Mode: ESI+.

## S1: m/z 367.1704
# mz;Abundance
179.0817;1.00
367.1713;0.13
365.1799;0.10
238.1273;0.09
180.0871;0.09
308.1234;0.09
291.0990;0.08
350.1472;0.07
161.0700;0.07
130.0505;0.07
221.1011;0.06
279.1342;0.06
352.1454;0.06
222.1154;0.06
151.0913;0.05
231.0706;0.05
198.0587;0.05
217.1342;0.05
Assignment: No annotation. Retention time: 1.8 min.

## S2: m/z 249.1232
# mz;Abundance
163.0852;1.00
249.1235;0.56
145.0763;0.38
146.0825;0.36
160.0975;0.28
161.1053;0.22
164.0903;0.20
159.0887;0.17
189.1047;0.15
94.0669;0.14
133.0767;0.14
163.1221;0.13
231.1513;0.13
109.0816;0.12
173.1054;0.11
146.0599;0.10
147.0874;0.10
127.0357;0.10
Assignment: Best ion formula, uncertain: C13H17N2O3+. (p = 0.82). Retention time: 1.6 min.
Assigned peaks: 249.1235 = C13H17N2O3+ precursor; 163.1221 = C10H15N2+ (C3H2O3 lost); 163.0852 = C9H11N2O+ (C4H6O2 lost); 160.0975 = C7H14NO3+ (C6H3N lost); 146.0825 = C9H10N2+•; 146.0599 = C9H8NO+; 145.0763 = C9H9N2+; 133.0767 = C8H9N2+
Chance of each structure for C13H16N2O3 [M+H]+: 3-(6-amino-2-oxo-3,4-dihydroquinolin-1-yl)butanoic acid, CC(CC(=O)O)N1C(=O)CCc2cc(N)ccc21, p=4%; 3-(4-methyl-3-oxo-2H-quinoxalin-1-yl)butanoic acid, CC(CC(=O)O)N1CC(=O)N(C)c2ccccc21, p=4%; 6-amino-1-(4-hydroxybutanoyl)-3,4-dihydroquinolin-2-one, Nc1ccc2c(c1)CCC(=O)N2C(=O)CCCO, p=3%; not listed, p=89%

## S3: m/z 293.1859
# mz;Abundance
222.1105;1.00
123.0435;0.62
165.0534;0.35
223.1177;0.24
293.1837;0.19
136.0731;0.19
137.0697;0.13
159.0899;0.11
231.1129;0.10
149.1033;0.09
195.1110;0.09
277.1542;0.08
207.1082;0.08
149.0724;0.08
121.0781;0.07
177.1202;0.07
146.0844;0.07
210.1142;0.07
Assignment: Ion C16H25N2O3+, likely [M+H]+ of C16H24N2O3; structure open. (p = 0.92). Retention time: 1.7 min.
Assigned peaks: 293.1837 = C16H25N2O3+ precursor; 277.1542 = C15H21N2O3+ (CH4 lost); 231.1129 = C13H15N2O2+ (C3H10O lost); 222.1105 = C12H16NO3+ (C4H9N lost); 195.1110 = C10H15N2O2+ (C6H10O lost); 165.0534 = C9H9O3+; 137.0697 = C7H9N2O+; 123.0435 = C7H7O2+

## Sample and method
Species: Solanum tuberosum
Instrument: maXis Impact
Run details: method: C18 reversed-phase, positive polarity, maXis Impact; treatment: Fries; flesh color: Purple; material: potato tuber; strain: Purple Majesty
Data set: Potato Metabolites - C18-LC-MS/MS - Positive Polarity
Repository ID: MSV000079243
